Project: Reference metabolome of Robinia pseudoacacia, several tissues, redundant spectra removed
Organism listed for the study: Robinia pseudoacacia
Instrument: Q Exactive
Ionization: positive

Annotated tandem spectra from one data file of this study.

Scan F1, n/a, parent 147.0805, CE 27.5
[147.0805:100] = precursor;[145.0649:2];[132.0572:15] = C9H8O+•;[129.0700:9] = C10H9+ (loss of H2O);[128.0620:4];[123.9645:7];[119.0859:57] = C9H11+ (loss of CO);[119.0495:12] = C8H7O+ (loss of C2H4);[117.0702:12] = C9H9+ (loss of CH2O);[107.0496:24] = C7H7O+ (loss of C3H4);[105.0704:16] = C8H9+ (loss of C2H2O);[104.0623:2];[103.0549:3] = C8H7+ (loss of C2H4O);[101.0796:2];[91.0548:74] = C7H7+ (loss of C3H4O);[79.0550:6] = C6H7+ (loss of C4H4O);[64.9280:3];[55.0187:3]
Call: Composition C10H11O+; not identified further. Estimated probability 1.00.

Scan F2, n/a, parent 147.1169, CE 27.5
[147.1171:53] = precursor;[145.1011:5];[132.0938:4];[119.0859:63] = C9H11+ (loss of C2H4);[119.0496:88];[117.0703:7] = C9H9+ (loss of C2H6);[107.0859:3];[105.0704:48] = C8H9+ (loss of C3H6);[101.0795:4];[91.0549:100] = C7H7+ (loss of C4H8);[69.0706:5] = C5H9+ (loss of C6H6);[65.0395:7] = C5H5+ (loss of C6H10);[55.0551:5] = C4H7+ (loss of C7H8)
Call: Composition C11H15+; not identified further. Estimated probability 1.00.

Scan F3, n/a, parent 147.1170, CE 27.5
[147.1170:69] = precursor;[145.1012:6];[132.0569:4];[123.9647:16];[119.0859:100] = C9H11+ (loss of C2H4);[119.0495:28];[117.0704:11] = C9H9+ (loss of C2H6);[107.0860:5] = C8H11+ (loss of C3H4);[107.0496:9];[105.0704:96] = C8H9+ (loss of C3H6);[103.0547:5] = C8H7+ (loss of C3H8);[101.0794:4];[93.0704:5] = C7H9+ (loss of C4H6);[91.0549:71] = C7H7+ (loss of C4H8);[79.0550:10] = C6H7+ (loss of C5H8);[67.0549:4] = C5H7+ (loss of C6H8);[64.9282:8];[55.0552:14] = C4H7+ (loss of C7H8)
Call: Composition C11H15+; not identified further. Estimated probability 1.00.

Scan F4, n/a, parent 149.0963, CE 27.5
[149.0963:100] = precursor;[131.0859:33] = C10H11+ (loss of H2O);[131.0494:36];[121.1015:20] = C9H13+ (loss of CO);[121.0647:15] = C8H9O+ (loss of C2H4);[121.0399:16];[121.0288:59];[107.0860:64] = C8H11+ (loss of C2H2O);[107.0497:19] = C7H7O+ (loss of C3H6);[105.0704:45] = C8H9+ (loss of C2H4O);[103.0548:21] = C8H7+ (loss of C2H6O);[93.0705:56] = C7H9+ (loss of C3H4O);[93.0340:10] = C6H5O+ (loss of C4H8);[91.0549:39] = C7H7+ (loss of C3H6O);[89.0392:9] = C7H5+ (loss of C3H8O);[79.0550:42] = C6H7+ (loss of C4H6O);[65.0395:52] = C5H5+ (loss of C5H8O);[55.0187:15] = C3H3O+ (loss of C7H10)
Call: Composition C10H13O+; not identified further. Estimated probability 1.00.

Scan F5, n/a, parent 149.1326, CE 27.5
[149.1327:43] = precursor;[121.1015:26] = C9H13+ (loss of C2H4);[121.0396:5];[121.0288:18];[107.0860:82] = C8H11+ (loss of C3H6);[105.0706:7] = C8H9+ (loss of C3H8);[95.0861:6] = C7H11+ (loss of C4H6);[95.0497:4];[93.0705:100] = C7H9+ (loss of C4H8);[91.0549:25] = C7H7+ (loss of C4H10);[81.0706:27] = C6H9+ (loss of C5H8);[79.0550:47] = C6H7+ (loss of C5H10);[69.0707:18] = C5H9+ (loss of C6H8);[67.0551:7] = C5H7+ (loss of C6H10);[65.0395:17] = C5H5+ (loss of C6H12);[55.0551:15] = C4H7+ (loss of C7H10);[53.0393:4] = C4H5+ (loss of C7H12)
Call: Composition C11H17+; not identified further. Estimated probability 1.00.

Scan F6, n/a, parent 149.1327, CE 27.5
[149.1327:77] = precursor;[121.1015:31] = C9H13+ (loss of C2H4);[121.0399:26];[121.0288:95];[111.0445:14];[107.0860:81] = C8H11+ (loss of C3H6);[107.0497:7];[105.0705:11] = C8H9+ (loss of C3H8);[95.0861:12] = C7H11+ (loss of C4H6);[93.0705:100] = C7H9+ (loss of C4H8);[93.0341:17];[91.0548:14] = C7H7+ (loss of C4H10);[81.0706:95] = C6H9+ (loss of C5H8);[79.0550:52] = C6H7+ (loss of C5H10);[69.0707:20] = C5H9+ (loss of C6H8);[67.0551:38] = C5H7+ (loss of C6H10);[65.0395:67] = C5H5+ (loss of C6H12);[55.0550:10] = C4H7+ (loss of C7H10)
Call: Composition C11H17+; not identified further. Estimated probability 1.00.

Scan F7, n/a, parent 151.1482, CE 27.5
[151.1483:10] = precursor;[109.1016:35] = C8H13+ (loss of C3H6);[95.0861:92] = C7H11+ (loss of C4H8);[93.0704:6] = C7H9+ (loss of C4H10);[81.0706:100] = C6H9+ (loss of C5H10);[79.0550:10] = C6H7+ (loss of C5H12);[69.0706:5] = C5H9+ (loss of C6H10);[67.0551:56] = C5H7+ (loss of C6H12);[55.0551:6] = C4H7+ (loss of C7H12)
Call: Composition C11H19+; not identified further. Estimated probability 1.00.

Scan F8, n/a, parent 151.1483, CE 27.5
[151.1483:11] = precursor;[109.1016:54] = C8H13+ (loss of C3H6);[107.0861:4];[105.0704:3];[95.0861:100] = C7H11+ (loss of C4H8);[93.0706:5] = C7H9+ (loss of C4H10);[91.0547:3];[81.0706:45] = C6H9+ (loss of C5H10);[79.0550:5] = C6H7+ (loss of C5H12);[69.0707:5] = C5H9+ (loss of C6H10);[67.0551:85] = C5H7+ (loss of C6H12);[55.0552:5] = C4H7+ (loss of C7H12)
Call: Composition C11H19+; not identified further. Estimated probability 1.00.

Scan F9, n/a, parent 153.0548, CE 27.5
[153.0547:3] = precursor;[135.1169:4];[135.0443:39] = C8H7O2+ (loss of H2O);[109.1016:7];[107.0860:8];[107.0496:100] = C7H7O+ (loss of CH2O2);[97.0653:4];[95.0861:4];[95.0498:6] = C6H7O+ (loss of C2H2O2);[93.0705:7]
Call: Composition C8H9O3+; not identified further. Estimated probability 1.00.

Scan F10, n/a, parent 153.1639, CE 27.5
[111.1173:6] = C8H15+ (loss of C3H6);[97.1018:63] = C7H13+ (loss of C4H8);[95.0862:3];[83.0863:57] = C6H11+ (loss of C5H10);[71.0863:10] = C5H11+ (loss of C6H10);[69.0708:57] = C5H9+ (loss of C6H12);[57.0708:17] = C4H9+ (loss of C7H12);[55.0551:100] = C4H7+ (loss of C7H14)
Call: Composition C11H21+; not identified further. Estimated probability 1.00.

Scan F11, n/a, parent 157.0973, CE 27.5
[157.0974:100] = precursor;[116.0710:5] = C5H10NO2+ (loss of C2H3N);[112.1000:5];[111.0921:1] = C6H11N2+ (loss of CH2O2);[98.0604:1] = C5H8NO+ (loss of C2H5NO);[97.0766:1] = C5H9N2+ (loss of C2H4O2);[88.0764:1] = C4H10NO+ (loss of C3H3NO);[88.0400:2] = C3H6NO2+ (loss of C4H7N);[70.0660:4] = C4H8N+ (loss of C3H5NO2);[56.0504:6] = C3H6N+
Call: Composition C7H13N2O2+; not identified further. Likely class: Carboxylic acids and derivatives. Estimated probability 1.00.

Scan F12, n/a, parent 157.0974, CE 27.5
[157.0973:100] = precursor;[116.0709:6] = C5H10NO2+ (loss of C2H3N);[112.1000:6];[111.0921:3] = C6H11N2+ (loss of CH2O2);[98.0604:1] = C5H8NO+ (loss of C2H5NO);[97.0764:1] = C5H9N2+ (loss of C2H4O2);[88.0763:1] = C4H10NO+ (loss of C3H3NO);[88.0401:2] = C3H6NO2+ (loss of C4H7N);[82.0658:1] = C5H8N+ (loss of C2H5NO2);[71.0967:1];[70.0660:5] = C4H8N+ (loss of C3H5NO2);[56.0504:7] = C3H6N+
Call: Composition C7H13N2O2+; not identified further. Likely class: Carboxylic acids and derivatives. Estimated probability 1.00.
